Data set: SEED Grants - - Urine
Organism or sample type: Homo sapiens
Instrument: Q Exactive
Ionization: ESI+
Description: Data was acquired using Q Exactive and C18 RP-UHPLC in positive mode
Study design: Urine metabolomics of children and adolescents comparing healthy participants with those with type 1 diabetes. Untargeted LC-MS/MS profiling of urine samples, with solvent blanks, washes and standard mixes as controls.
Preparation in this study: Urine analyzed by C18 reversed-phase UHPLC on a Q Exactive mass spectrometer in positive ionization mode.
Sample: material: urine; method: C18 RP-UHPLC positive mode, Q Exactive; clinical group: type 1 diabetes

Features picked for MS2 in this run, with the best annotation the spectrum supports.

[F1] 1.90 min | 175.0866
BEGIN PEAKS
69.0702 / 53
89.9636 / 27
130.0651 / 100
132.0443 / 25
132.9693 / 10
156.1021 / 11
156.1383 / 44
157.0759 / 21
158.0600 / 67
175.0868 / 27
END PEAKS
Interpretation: The ion is C10H11N2O+. May be an in-source fragment.
Peak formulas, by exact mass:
- m/z 130.0651 C9H8N+ loss of CH3NO
- m/z 132.0443 C8H6NO+ loss of C2H5N
- m/z 157.0759 C10H9N2+ loss of H2O
- m/z 158.0600 C10H8NO+ loss of NH3
- m/z 175.0868 precursor

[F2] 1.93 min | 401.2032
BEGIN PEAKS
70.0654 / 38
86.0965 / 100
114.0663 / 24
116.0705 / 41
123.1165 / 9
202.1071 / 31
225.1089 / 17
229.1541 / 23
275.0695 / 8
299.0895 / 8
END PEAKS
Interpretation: Likely formula C17H28N4O7 ([M+H]+, ion C17H29N4O7+).
Peak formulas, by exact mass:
- m/z 70.0654 C4H8N+
- m/z 86.0965 C5H12N+
- m/z 114.0663 C4H8N3O+
- m/z 116.0705 C5H10NO2+
- m/z 123.1165 C9H15+
- m/z 202.1071 C9H16NO4+ loss of C8H13N3O3
- m/z 225.1089 C7H17N2O6+ loss of C10H12N2O
- m/z 229.1541 C11H21N2O3+ loss of C6H8N2O4

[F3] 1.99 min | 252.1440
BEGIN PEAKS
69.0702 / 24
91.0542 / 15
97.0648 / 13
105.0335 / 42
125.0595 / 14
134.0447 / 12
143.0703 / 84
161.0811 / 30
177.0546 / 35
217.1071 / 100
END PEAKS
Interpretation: Likely formula C10H18O6 ([M+NH4]+, ion C10H22NO6+). Likely class: Hydroxy acids and derivatives.
Peak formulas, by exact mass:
- m/z 69.0702 C5H9+ loss of C5H13NO6
- m/z 91.0542 C7H7+ loss of C3H15NO6
- m/z 97.0648 C6H9O+ loss of C4H13NO5
- m/z 105.0335 C7H5O+ loss of C3H17NO5
- m/z 125.0595 C7H9O2+ loss of C3H13NO4
- m/z 143.0703 C7H11O3+ loss of C3H11NO3
- m/z 161.0811 C7H13O4+ loss of C3H9NO2
- m/z 217.1071 C10H17O5+ loss of H2O + NH3
Possible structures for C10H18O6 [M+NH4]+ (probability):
- 7-(2,3-dihydroxypropoxy)-7-oxoheptanoic acid, O=C(O)CCCCCC(=O)OCC(O)CO (in silico), p=7%
- O=C(O)CCCCCC(=O)OC(CO)CO (in silico), p=3%
- not listed, p=90%

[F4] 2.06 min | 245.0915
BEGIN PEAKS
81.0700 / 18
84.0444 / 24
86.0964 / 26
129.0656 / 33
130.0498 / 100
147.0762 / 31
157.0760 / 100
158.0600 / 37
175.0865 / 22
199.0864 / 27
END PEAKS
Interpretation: The ion is C13H13N2O3+.
Peak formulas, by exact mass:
- m/z 81.0700 C6H9+ loss of C7H4N2O3
- m/z 84.0444 C4H6NO+ loss of C9H7NO2
- m/z 129.0656 C5H9N2O2+ loss of C8H4O
- m/z 130.0498 C5H8NO3+ loss of C8H5N
- m/z 157.0760 C10H9N2+ loss of C3H4O3
- m/z 158.0600 C10H8NO+ loss of C3H5NO2
- m/z 175.0865 C10H11N2O+ loss of C3H2O2
- m/z 199.0864 C12H11N2O+ loss of CH2O2

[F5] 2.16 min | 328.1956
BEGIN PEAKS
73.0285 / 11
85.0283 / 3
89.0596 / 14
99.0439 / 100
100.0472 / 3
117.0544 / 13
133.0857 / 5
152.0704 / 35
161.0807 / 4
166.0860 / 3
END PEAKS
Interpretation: Tentative composition C13H30NO8+.
Peak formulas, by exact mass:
- m/z 73.0285 C3H5O2+
- m/z 89.0596 C4H9O2+
- m/z 99.0439 C5H7O2+
- m/z 117.0544 C5H9O3+
- m/z 133.0857 C6H13O3+ loss of C7H17NO5
- m/z 152.0704 C8H10NO2+ loss of C5H20O6

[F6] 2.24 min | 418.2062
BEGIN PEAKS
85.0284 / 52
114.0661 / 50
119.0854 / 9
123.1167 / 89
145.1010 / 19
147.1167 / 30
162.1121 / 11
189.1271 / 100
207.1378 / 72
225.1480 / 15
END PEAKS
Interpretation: Likely formula C19H28O9 ([M+NH4]+, ion C19H32NO9+).
Peak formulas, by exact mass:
- m/z 85.0284 C4H5O2+
- m/z 119.0854 C9H11+
- m/z 123.1167 C9H15+
- m/z 145.1010 C11H13+
- m/z 147.1167 C11H15+
- m/z 162.1121 C7H16NO3+
- m/z 189.1271 C13H17O+
- m/z 207.1378 C13H19O2+
- m/z 225.1480 C13H21O3+ loss of C6H11NO6

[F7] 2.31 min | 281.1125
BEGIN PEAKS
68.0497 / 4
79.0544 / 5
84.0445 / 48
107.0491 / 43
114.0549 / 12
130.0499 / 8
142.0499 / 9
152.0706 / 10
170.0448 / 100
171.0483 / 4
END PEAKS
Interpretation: Likely formula C13H16N2O5 ([M+H]+, ion C13H17N2O5+). Likely class: Carboxylic acids and derivatives.
Peak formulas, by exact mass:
- m/z 68.0497 C4H6N+
- m/z 79.0544 C6H7+
- m/z 84.0445 C4H6NO+ loss of C9H11NO4
- m/z 107.0491 C7H7O+ loss of C6H10N2O4
- m/z 114.0549 C5H8NO2+ loss of C8H9NO3
- m/z 130.0499 C5H8NO3+ loss of C8H9NO2
- m/z 142.0499 C6H8NO3+ loss of C7H9NO2
- m/z 152.0706 C8H10NO2+ loss of C5H7NO3
- m/z 170.0448 C7H8NO4+ loss of C6H9NO
Possible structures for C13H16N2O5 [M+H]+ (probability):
- 5-amino-5-oxo-2-[(2-phenoxyacetyl)amino]pentanoic acid, NC(=O)CCC(NC(=O)COc1ccccc1)C(=O)O (in silico), p=22%
- not listed, p=78%

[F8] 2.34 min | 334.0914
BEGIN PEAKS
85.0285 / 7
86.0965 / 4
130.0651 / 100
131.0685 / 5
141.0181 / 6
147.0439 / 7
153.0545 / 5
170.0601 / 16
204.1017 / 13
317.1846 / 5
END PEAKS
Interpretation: The ion is C16H16NO7+.
Peak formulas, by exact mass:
- m/z 85.0285 C4H5O2+
- m/z 130.0651 C9H8N+
- m/z 141.0181 C6H5O4+ loss of C10H11NO3
- m/z 147.0439 C9H7O2+ loss of C7H9NO5
- m/z 153.0545 C8H9O3+ loss of C8H7NO4
- m/z 170.0601 C11H8NO+ loss of C5H8O6
- m/z 204.1017 C12H14NO2+ loss of C4H2O5
Possible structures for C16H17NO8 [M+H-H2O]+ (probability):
- Indolylacetylglucuronide, O=C(Cc1c[nH]c2ccccc12)OC1OC(C(=O)O)C(O)C(O)C1O, p=20%
- not listed, p=80%

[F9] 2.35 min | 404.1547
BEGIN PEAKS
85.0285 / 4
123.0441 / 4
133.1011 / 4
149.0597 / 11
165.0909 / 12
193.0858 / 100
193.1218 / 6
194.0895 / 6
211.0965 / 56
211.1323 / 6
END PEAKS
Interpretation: The ion is C17H26NO10+. Likely class: Organooxygen compounds.
Peak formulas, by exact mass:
- m/z 123.0441 C7H7O2+
- m/z 149.0597 C9H9O2+
- m/z 165.0909 C10H13O2+
- m/z 193.0858 C11H13O3+
- m/z 193.1218 C12H17O2+
- m/z 211.0965 C11H15O4+ loss of C6H11NO6
- m/z 211.1323 C12H19O3+ loss of C5H7NO7

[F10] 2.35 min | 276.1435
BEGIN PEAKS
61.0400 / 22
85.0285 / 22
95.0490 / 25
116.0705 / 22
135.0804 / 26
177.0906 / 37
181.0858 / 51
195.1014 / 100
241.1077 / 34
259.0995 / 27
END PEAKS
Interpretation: The ion is C12H22NO6+.
Peak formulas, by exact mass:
- m/z 85.0285 C4H5O2+ loss of C8H17NO4
- m/z 95.0490 C6H7O+ loss of C6H15NO5
- m/z 135.0804 C9H11O+ loss of C3H11NO5
- m/z 177.0906 C11H13O2+ loss of CH9NO4
- m/z 181.0858 C10H13O3+ loss of C2H9NO3
- m/z 195.1014 C11H15O3+ loss of CH7NO3
- m/z 241.1077 C12H17O5+ loss of H2O + NH3

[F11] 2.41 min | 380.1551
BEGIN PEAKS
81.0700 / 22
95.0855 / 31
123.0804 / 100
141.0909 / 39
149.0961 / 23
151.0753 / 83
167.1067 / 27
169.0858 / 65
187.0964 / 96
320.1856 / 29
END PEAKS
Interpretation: The ion is C15H26NO10+.
Peak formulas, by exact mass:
- m/z 81.0700 C6H9+
- m/z 95.0855 C7H11+
- m/z 123.0804 C8H11O+
- m/z 141.0909 C8H13O2+
- m/z 149.0961 C10H13O+
- m/z 151.0753 C9H11O2+
- m/z 167.1067 C10H15O2+
- m/z 169.0858 C9H13O3+
- m/z 187.0964 C9H15O4+ loss of C6H11NO6

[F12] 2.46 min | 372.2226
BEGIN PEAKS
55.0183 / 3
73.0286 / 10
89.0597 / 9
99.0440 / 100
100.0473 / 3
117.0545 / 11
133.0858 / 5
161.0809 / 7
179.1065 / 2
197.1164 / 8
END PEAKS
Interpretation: Likely formula C15H30O9 ([M+NH4]+, ion C15H34NO9+).
Peak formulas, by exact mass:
- m/z 73.0286 C3H5O2+
- m/z 89.0597 C4H9O2+
- m/z 99.0440 C5H7O2+
- m/z 117.0545 C5H9O3+
- m/z 133.0858 C6H13O3+
- m/z 161.0809 C7H13O4+
- m/z 197.1164 C11H17O3+ loss of C4H17NO6
Possible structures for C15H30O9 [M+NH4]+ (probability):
- O=C(O)CCOCCOCCOCCOCCOCCOCCO, p=30%
- O=C(CCOCCOCCOCCO)OCCOCCOCCO (in silico), p=8%
- not listed, p=62%

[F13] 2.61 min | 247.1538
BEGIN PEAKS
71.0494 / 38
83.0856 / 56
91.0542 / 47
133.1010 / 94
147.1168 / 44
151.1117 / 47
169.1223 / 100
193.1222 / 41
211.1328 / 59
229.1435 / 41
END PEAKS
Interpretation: C12H23O5+ fits the precursor and fragments; [M+H]+ of C12H22O5. Structure not assigned.
Peak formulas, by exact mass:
- m/z 71.0494 C4H7O+ loss of C8H16O4
- m/z 83.0856 C6H11+ loss of C6H12O5
- m/z 91.0542 C7H7+ loss of C5H16O5
- m/z 133.1010 C10H13+ loss of C2H10O5
- m/z 147.1168 C11H15+ loss of CH8O5
- m/z 151.1117 C10H15O+ loss of C2H8O4
- m/z 169.1223 C10H17O2+ loss of C2H6O3
- m/z 193.1222 C12H17O2+ loss of 3 H2O
- m/z 211.1328 C12H19O3+ loss of 2 H2O
- m/z 229.1435 C12H21O4+ loss of H2O

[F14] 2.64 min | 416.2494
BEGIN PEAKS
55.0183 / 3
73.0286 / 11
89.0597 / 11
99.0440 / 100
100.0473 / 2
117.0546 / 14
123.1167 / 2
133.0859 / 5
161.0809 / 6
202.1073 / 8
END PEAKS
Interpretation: Likely formula C17H34O10 ([M+NH4]+, ion C17H38NO10+).
Peak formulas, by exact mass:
- m/z 73.0286 C3H5O2+
- m/z 89.0597 C4H9O2+
- m/z 99.0440 C5H7O2+
- m/z 117.0546 C5H9O3+
- m/z 133.0859 C6H13O3+
- m/z 161.0809 C7H13O4+
- m/z 202.1073 C9H16NO4+
Possible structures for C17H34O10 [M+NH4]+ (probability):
- O=C(O)CCOCCOCCOCCOCCOCCOCCOCCO, p=26%
- O=C(CCOCCOCCOCCOCCOCCOCCO)OCCO (in silico), p=5%
- O=C(CCOCCOCCOCCOCCO)OCCOCCOCCO (in silico), p=3%
- not listed, p=66%

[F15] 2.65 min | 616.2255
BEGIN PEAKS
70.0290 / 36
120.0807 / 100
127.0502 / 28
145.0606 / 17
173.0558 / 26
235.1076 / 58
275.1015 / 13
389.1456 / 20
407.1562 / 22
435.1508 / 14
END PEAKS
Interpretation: Likely formula C28H33N5O11 ([M+H]+, ion C28H34N5O11+).
Peak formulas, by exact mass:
- m/z 70.0290 C3H4NO+
- m/z 120.0807 C8H10N+
- m/z 127.0502 C5H7N2O2+
- m/z 145.0606 C5H9N2O3+
- m/z 173.0558 C6H9N2O4+
- m/z 235.1076 C12H15N2O3+
- m/z 275.1015 C14H15N2O4+
- m/z 435.1508 C19H23N4O8+ loss of C9H11NO3
Possible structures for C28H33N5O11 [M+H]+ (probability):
- NC(CC(=O)O)C(=O)NCC(=O)NC(CC(=O)O)C(=O)NC(Cc1ccccc1)C(=O)NC(Cc1ccc(O)cc1)C(=O)O (in silico), p=21%
- not listed, p=79%

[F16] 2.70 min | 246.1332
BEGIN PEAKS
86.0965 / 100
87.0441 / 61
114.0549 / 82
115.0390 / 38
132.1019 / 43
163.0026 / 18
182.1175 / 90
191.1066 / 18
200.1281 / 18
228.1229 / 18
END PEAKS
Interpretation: Likely formula C11H19NO5 ([M+H]+, ion C11H20NO5+). Likely class: Carboxylic acids and derivatives.
Peak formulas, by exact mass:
- m/z 86.0965 C5H12N+ loss of C6H8O5
- m/z 87.0441 C4H7O2+ loss of C7H13NO3
- m/z 114.0549 C5H8NO2+ loss of C6H12O3
- m/z 115.0390 C5H7O3+ loss of C6H13NO2
- m/z 132.1019 C6H14NO2+ loss of C5H6O3
- m/z 182.1175 C10H16NO2+ loss of CH2O2 + H2O
- m/z 200.1281 C10H18NO3+ loss of CH2O2
- m/z 228.1229 C11H18NO4+ loss of H2O
Possible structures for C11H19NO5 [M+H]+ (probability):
- 2-(4-carboxybutanoylamino)-3-methylpentanoic acid, CCC(C)C(NC(=O)CCCC(=O)O)C(=O)O, p=16%
- not listed, p=84%

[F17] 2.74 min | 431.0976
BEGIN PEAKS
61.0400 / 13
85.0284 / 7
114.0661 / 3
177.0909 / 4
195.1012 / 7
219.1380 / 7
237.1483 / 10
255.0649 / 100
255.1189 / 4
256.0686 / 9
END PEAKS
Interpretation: Likely formula C21H18O10 ([M+H]+, ion C21H19O10+).
Peak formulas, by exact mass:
- m/z 85.0284 C4H5O2+
- m/z 177.0909 C11H13O2+
- m/z 255.0649 C15H11O4+ loss of C6H8O6

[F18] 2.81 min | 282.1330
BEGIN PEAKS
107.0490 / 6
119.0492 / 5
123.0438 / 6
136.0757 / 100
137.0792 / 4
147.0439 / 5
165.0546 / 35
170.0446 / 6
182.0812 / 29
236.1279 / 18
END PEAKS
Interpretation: Likely formula C14H19NO5 ([M+H]+, ion C14H20NO5+).
Peak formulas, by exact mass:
- m/z 107.0490 C7H7O+ loss of C7H13NO4
- m/z 119.0492 C8H7O+ loss of C6H13NO4
- m/z 123.0438 C7H7O2+ loss of C7H13NO3
- m/z 136.0757 C8H10NO+ loss of C6H10O4
- m/z 147.0439 C9H7O2+ loss of C5H13NO3
- m/z 165.0546 C9H9O3+ loss of C5H11NO2
- m/z 170.0446 C7H8NO4+ loss of C7H12O
- m/z 182.0812 C9H12NO3+ loss of C5H8O2
- m/z 236.1279 C13H18NO3+ loss of CH2O2
Possible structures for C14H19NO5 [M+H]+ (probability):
- CC(C)C(O)C(=O)NC(Cc1ccc(O)cc1)C(=O)O (in silico), p=11%
- not listed, p=89%

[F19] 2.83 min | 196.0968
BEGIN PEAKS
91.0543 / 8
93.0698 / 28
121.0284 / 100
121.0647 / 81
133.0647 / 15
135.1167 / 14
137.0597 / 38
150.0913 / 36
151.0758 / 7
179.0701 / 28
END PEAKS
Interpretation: The ion is C10H14NO3+.
Peak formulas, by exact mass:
- m/z 91.0543 C7H7+ loss of C3H7NO3
- m/z 93.0698 C7H9+ loss of C3H5NO3
- m/z 121.0284 C7H5O2+ loss of C3H9NO
- m/z 121.0647 C8H9O+ loss of C2H5NO2
- m/z 133.0647 C9H9O+ loss of CH5NO2
- m/z 137.0597 C8H9O2+ loss of C2H5NO
- m/z 150.0913 C9H12NO+ loss of CH2O2
- m/z 151.0758 C9H11O2+ loss of CH3NO
- m/z 179.0701 C10H11O3+ loss of NH3

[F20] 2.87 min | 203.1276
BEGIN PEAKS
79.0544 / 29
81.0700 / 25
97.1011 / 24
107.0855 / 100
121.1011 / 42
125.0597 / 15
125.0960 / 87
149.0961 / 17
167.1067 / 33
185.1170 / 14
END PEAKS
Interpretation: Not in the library, but it fragments like 2-[(2R,5S)-5-[(2S)-2-hydroxybutyl]oxolan-2-yl]propanoic acid (CCC(O)CC1CCC(C(C)C(=O)O)O1) offset by -14.0157 = -CH2. So [M+H]+ of C10H18O4. Probably one CH2 fewer (demethylated form or lower homolog); the site is not known. Treat the relationship as a lead only.
Peak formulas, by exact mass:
- m/z 79.0544 C6H7+ loss of C4H12O4
- m/z 81.0700 C6H9+ loss of C4H10O4
- m/z 97.1011 C7H13+ loss of C3H6O4
- m/z 107.0855 C8H11+ loss of C2H8O4
- m/z 121.1011 C9H13+ loss of CH6O4
- m/z 125.0597 C7H9O2+ loss of C3H10O2
- m/z 125.0960 C8H13O+ loss of C2H6O3
- m/z 149.0961 C10H13O+ loss of 3 H2O
- m/z 167.1067 C10H15O2+ loss of 2 H2O

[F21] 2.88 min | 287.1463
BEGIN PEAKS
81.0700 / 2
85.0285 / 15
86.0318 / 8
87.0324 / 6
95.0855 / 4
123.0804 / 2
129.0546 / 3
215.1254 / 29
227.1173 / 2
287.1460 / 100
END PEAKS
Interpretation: Likely formula C12H24O6 ([M+Na]+, ion C12H24NaO6+).
Peak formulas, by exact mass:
- m/z 81.0700 C6H9+
- m/z 85.0285 C4H5O2+
- m/z 95.0855 C7H11+ loss of C5H13NaO6
- m/z 123.0804 C8H11O+ loss of C4H13NaO5
- m/z 129.0546 C6H9O3+ loss of C6H15NaO3
- m/z 215.1254 C9H20NaO4+ loss of C3H4O2
- m/z 287.1460 precursor
Possible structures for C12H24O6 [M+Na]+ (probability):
- 3-[2-[2-(2-propoxyethoxy)ethoxy]ethoxy]propanoic acid, CCCOCCOCCOCCOCCC(=O)O, p=11%
- 2-hexoxy-6-(hydroxymethyl)oxane-3,4,5-triol, CCCCCCOC1OC(CO)C(O)C(O)C1O, p=4%
- not listed, p=85%

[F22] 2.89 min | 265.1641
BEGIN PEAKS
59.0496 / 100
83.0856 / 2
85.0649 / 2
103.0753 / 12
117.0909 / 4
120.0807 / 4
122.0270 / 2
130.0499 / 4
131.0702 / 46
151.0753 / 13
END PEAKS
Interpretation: Likely formula C12H24O6 ([M+H]+, ion C12H25O6+).
Peak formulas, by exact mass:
- m/z 59.0496 C3H7O+
- m/z 103.0753 C5H11O2+ loss of C7H14O4
- m/z 131.0702 C6H11O3+ loss of C6H14O3
- m/z 151.0753 C9H11O2+ loss of C3H14O4
Possible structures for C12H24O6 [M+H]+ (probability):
- CC(O)COC(C)COC(C)COC(C)C(=O)O (in silico), p=16%
- 2-[2-(2-hydroxypropoxy)propoxy]propyl 2-hydroxypropanoate, CC(O)COC(C)COC(C)COC(=O)C(C)O, p=11%
- CC(CO)OCC(C)OCC(C)OCC(O)C=O, p=3%
- not listed, p=70%

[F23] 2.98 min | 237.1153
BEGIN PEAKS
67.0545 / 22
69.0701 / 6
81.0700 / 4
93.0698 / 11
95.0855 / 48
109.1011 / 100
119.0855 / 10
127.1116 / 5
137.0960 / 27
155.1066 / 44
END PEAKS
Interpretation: Likely formula C10H20O4S ([M+H]+, ion C10H21O4S+).
Peak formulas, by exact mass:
- m/z 67.0545 C5H7+ loss of C5H14O4S
- m/z 69.0701 C5H9+ loss of C5H12O4S
- m/z 81.0700 C6H9+ loss of C4H12O4S
- m/z 93.0698 C7H9+ loss of C3H12O4S
- m/z 95.0855 C7H11+ loss of C3H10O4S
- m/z 109.1011 C8H13+ loss of C2H8O4S
- m/z 119.0855 C9H11+ loss of CH10O4S
- m/z 127.1116 C8H15O+ loss of C2H6O3S
- m/z 137.0960 C9H13O+ loss of CH8O3S
- m/z 155.1066 C9H15O2+ loss of CH6O2S
Possible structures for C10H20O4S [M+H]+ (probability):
- C[S+]([O-])CCCCCCC(O)CC(=O)O (in silico), p=7%
- C[S+]([O-])CCCCCC(O)CCC(=O)O (in silico), p=4%
- not listed, p=89%

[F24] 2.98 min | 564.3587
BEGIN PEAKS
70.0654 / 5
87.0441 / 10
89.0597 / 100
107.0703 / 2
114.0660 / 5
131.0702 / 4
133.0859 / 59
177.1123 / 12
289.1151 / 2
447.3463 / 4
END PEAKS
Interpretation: The ion is C24H54NO13+. Likely class: Organooxygen compounds.
Peak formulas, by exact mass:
- m/z 87.0441 C4H7O2+
- m/z 89.0597 C4H9O2+
- m/z 133.0859 C6H13O3+
- m/z 177.1123 C8H17O4+

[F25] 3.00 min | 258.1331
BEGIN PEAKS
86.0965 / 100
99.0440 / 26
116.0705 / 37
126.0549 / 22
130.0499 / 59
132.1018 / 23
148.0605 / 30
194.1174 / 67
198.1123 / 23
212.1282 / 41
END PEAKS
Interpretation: Likely formula C12H19NO5 ([M+H]+, ion C12H20NO5+). Likely class: Carboxylic acids and derivatives.
Peak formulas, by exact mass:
- m/z 86.0965 C5H12N+ loss of C7H8O5
- m/z 99.0440 C5H7O2+ loss of C7H13NO3
- m/z 116.0705 C5H10NO2+ loss of C7H10O3
- m/z 126.0549 C6H8NO2+ loss of C6H12O3
- m/z 130.0499 C5H8NO3+ loss of C7H12O2
- m/z 132.1018 C6H14NO2+ loss of C6H6O3
- m/z 148.0605 C5H10NO4+ loss of C7H10O
- m/z 194.1174 C11H16NO2+ loss of CH2O2 + H2O
- m/z 198.1123 C10H16NO3+ loss of C2H4O2
- m/z 212.1282 C11H18NO3+ loss of CH2O2
Possible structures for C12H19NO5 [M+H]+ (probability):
- 2-[[(E)-hept-2-enoyl]amino]pentanedioic acid, CCCCC=CC(=O)NC(CCC(=O)O)C(=O)O, p=18%
- CCC(C)C(NC(=O)CC=CCC(=O)O)C(=O)O (in silico), p=3%
- not listed, p=79%

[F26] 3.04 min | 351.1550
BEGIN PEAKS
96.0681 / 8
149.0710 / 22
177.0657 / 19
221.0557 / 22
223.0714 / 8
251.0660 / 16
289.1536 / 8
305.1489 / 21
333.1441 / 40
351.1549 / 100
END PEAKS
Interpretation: The ion is C17H23N2O6+.
Peak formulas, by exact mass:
- m/z 149.0710 C8H9N2O+
- m/z 177.0657 C9H9N2O2+ loss of C8H14O4
- m/z 221.0557 C10H9N2O4+ loss of C7H14O2
- m/z 223.0714 C10H11N2O4+ loss of C7H12O2
- m/z 251.0660 C11H11N2O5+ loss of C6H12O
- m/z 289.1536 C16H21N2O3+ loss of CH2O3
- m/z 305.1489 C16H21N2O4+ loss of CH2O2
- m/z 333.1441 C17H21N2O5+ loss of H2O
- m/z 351.1549 precursor

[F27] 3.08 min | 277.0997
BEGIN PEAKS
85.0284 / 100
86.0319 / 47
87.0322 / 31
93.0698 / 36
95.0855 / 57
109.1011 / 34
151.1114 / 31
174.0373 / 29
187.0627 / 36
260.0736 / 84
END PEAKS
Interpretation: Ion C14H17N2O2S+; neutral C14H16N2O2S, RDBE 8; structure open.
Peak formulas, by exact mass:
- m/z 85.0284 C4H5O2+ loss of C10H12N2S
- m/z 93.0698 C7H9+ loss of C7H8N2O2S
- m/z 95.0855 C7H11+ loss of C7H6N2O2S
- m/z 109.1011 C8H13+ loss of C6H4N2O2S
- m/z 151.1114 C10H15O+ loss of C4H2N2OS
- m/z 174.0373 C10H8NS+ loss of C4H9NO2
- m/z 187.0627 C11H9NO2+•
- m/z 260.0736 C14H14NO2S+ loss of NH3

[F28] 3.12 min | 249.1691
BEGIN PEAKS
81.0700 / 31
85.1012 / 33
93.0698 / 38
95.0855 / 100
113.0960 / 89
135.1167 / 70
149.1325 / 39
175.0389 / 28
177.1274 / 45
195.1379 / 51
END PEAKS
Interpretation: Likely formula C12H24O5 ([M+H]+, ion C12H25O5+).
Peak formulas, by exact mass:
- m/z 81.0700 C6H9+ loss of C6H16O5
- m/z 85.1012 C6H13+ loss of C6H12O5
- m/z 93.0698 C7H9+ loss of C5H16O5
- m/z 95.0855 C7H11+ loss of C5H14O5
- m/z 113.0960 C7H13O+ loss of C5H12O4
- m/z 135.1167 C10H15+ loss of C2H10O5
- m/z 149.1325 C11H17+ loss of CH8O5
- m/z 177.1274 C12H17O+ loss of H8O4
- m/z 195.1379 C12H19O2+ loss of 3 H2O

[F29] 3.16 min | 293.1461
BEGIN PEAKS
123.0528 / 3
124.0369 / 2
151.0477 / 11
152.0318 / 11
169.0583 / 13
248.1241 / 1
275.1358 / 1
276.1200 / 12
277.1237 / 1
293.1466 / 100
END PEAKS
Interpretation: The ion is C13H22N2NaO4+. Likely class: Carboxylic acids and derivatives.
Peak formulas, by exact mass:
- m/z 123.0528 C4H8N2NaO+ loss of C9H14O3
- m/z 124.0369 C4H7NNaO2+ loss of C9H15NO2
- m/z 151.0477 C5H8N2NaO2+ loss of C8H14O2
- m/z 152.0318 C5H7NNaO3+ loss of C8H15NO
- m/z 169.0583 C5H10N2NaO3+ loss of C8H12O
- m/z 275.1358 C13H20N2NaO3+ loss of H2O
- m/z 276.1200 C13H19NNaO4+ loss of NH3
- m/z 293.1466 precursor

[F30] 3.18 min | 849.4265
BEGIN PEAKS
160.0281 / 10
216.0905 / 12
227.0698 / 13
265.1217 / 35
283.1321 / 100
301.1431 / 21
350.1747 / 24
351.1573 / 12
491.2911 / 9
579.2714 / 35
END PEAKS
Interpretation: No confident match or formula.

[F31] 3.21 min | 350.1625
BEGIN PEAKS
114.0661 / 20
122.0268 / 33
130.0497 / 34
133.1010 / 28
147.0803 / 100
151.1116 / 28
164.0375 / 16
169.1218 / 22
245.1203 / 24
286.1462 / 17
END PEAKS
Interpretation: Likely formula C15H27NO6S ([M+H]+, ion C15H28NO6S+). Likely class: Carboxylic acids and derivatives.
Peak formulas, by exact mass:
- m/z 122.0268 C3H8NO2S+
- m/z 130.0497 C5H8NO3+
- m/z 133.1010 C10H13+
- m/z 147.0803 C10H11O+
- m/z 151.1116 C10H15O+ loss of C5H13NO5S
- m/z 164.0375 C5H10NO3S+ loss of C10H18O3
- m/z 169.1218 C10H17O2+ loss of C5H11NO4S
- m/z 245.1203 C12H21O3S+ loss of C3H7NO3
- m/z 286.1462 C14H24NO3S+ loss of CH2O2 + H2O

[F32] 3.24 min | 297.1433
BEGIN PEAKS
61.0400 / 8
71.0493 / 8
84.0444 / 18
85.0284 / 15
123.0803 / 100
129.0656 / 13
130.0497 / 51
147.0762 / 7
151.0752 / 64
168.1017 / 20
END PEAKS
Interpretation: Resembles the [M+H]+ spectrum of a known compound (CC=CC=CC(=O)NC(CCC(N)=O)C(=O)O, m/z 241.1183); the precursor differs by +C3H4O. So [M+H]+ of C14H20N2O5. Treat the relationship as a lead only.
Peak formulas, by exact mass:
- m/z 71.0493 C4H7O+
- m/z 84.0444 C4H6NO+
- m/z 85.0284 C4H5O2+
- m/z 123.0803 C8H11O+ loss of C6H10N2O4
- m/z 129.0656 C5H9N2O2+ loss of C9H12O3
- m/z 130.0497 C5H8NO3+ loss of C9H13NO2
- m/z 147.0762 C5H11N2O3+ loss of C9H10O2
- m/z 151.0752 C9H11O2+ loss of C5H10N2O3
- m/z 168.1017 C9H14NO2+ loss of C5H7NO3

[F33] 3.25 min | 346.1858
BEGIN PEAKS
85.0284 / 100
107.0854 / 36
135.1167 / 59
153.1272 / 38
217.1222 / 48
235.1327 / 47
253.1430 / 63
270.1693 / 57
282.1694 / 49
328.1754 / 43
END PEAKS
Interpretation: The ion is C16H28NO7+.
Peak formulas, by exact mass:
- m/z 85.0284 C4H5O2+
- m/z 107.0854 C8H11+
- m/z 135.1167 C10H15+
- m/z 153.1272 C10H17O+ loss of C6H11NO6
- m/z 217.1222 C14H17O2+ loss of C2H11NO5
- m/z 235.1327 C14H19O3+ loss of C2H9NO4
- m/z 253.1430 C14H21O4+ loss of C2H7NO3
- m/z 270.1693 C14H24NO4+ loss of C2H4O3
- m/z 282.1694 C15H24NO4+ loss of CH2O2 + H2O
- m/z 328.1754 C16H26NO6+ loss of H2O

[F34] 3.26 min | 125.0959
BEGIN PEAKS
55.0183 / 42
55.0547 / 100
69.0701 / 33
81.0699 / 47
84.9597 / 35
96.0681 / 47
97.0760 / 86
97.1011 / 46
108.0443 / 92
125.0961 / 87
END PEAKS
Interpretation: The ion is C8H13O+.
Peak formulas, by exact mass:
- m/z 55.0183 C3H3O+ loss of C5H10
- m/z 55.0547 C4H7+ loss of C4H6O
- m/z 69.0701 C5H9+ loss of C3H4O
- m/z 81.0699 C6H9+ loss of C2H4O
- m/z 97.1011 C7H13+ loss of CO
- m/z 125.0961 precursor

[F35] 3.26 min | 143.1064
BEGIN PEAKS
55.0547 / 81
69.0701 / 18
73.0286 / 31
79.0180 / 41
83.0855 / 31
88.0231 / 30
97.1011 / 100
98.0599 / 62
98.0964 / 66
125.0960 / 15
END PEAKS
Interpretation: Likely formula C8H14O2 ([M+H]+, ion C8H15O2+).
Peak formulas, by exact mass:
- m/z 55.0547 C4H7+ loss of C4H8O2
- m/z 69.0701 C5H9+ loss of C3H6O2
- m/z 73.0286 C3H5O2+ loss of C5H10
- m/z 83.0855 C6H11+ loss of C2H4O2
- m/z 97.1011 C7H13+ loss of CH2O2
- m/z 125.0960 C8H13O+ loss of H2O
Possible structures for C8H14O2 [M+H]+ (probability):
- CCCC1CCCC(=O)O1, p=14%
- gamma-Octanolactone, CCCCC1CCC(=O)O1, p=6%
- not listed, p=80%

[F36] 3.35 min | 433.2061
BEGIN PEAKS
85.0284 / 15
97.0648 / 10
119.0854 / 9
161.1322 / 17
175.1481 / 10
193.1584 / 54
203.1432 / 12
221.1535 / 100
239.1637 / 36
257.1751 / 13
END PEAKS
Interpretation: Likely formula C20H32O10 ([M+H]+, ion C20H33O10+).
Peak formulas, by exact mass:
- m/z 85.0284 C4H5O2+
- m/z 97.0648 C6H9O+
- m/z 119.0854 C9H11+
- m/z 161.1322 C12H17+
- m/z 175.1481 C13H19+
- m/z 193.1584 C13H21O+
- m/z 203.1432 C14H19O+
- m/z 221.1535 C14H21O2+
- m/z 239.1637 C14H23O3+ loss of C6H10O7
- m/z 257.1751 C14H25O4+ loss of C6H8O6

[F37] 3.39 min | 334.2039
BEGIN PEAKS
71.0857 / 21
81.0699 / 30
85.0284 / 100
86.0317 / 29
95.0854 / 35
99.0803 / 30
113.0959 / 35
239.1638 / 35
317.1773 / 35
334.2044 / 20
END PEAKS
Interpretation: The ion is best explained as C16H32NO4S+.
Peak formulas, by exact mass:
- m/z 71.0857 C5H11+
- m/z 81.0699 C6H9+
- m/z 85.0284 C4H5O2+
- m/z 95.0854 C7H11+
- m/z 99.0803 C6H11O+
- m/z 113.0959 C7H13O+
- m/z 239.1638 C14H23O3+ loss of C2H9NOS
- m/z 317.1773 C16H29O4S+ loss of NH3
- m/z 334.2044 precursor

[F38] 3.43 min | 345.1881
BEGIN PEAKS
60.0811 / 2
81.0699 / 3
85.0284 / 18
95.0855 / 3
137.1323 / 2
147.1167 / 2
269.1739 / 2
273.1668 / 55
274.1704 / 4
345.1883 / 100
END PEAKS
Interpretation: Likely formula C15H30O7 ([M+Na]+, ion C15H30NaO7+). Another ion of the same compound would help confirm this.
Peak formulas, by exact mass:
- m/z 81.0699 C6H9+
- m/z 85.0284 C4H5O2+
- m/z 95.0855 C7H11+
- m/z 269.1739 C15H25O4+ loss of H5NaO3
- m/z 273.1668 C12H26NaO5+ loss of C3H4O2
- m/z 345.1883 precursor
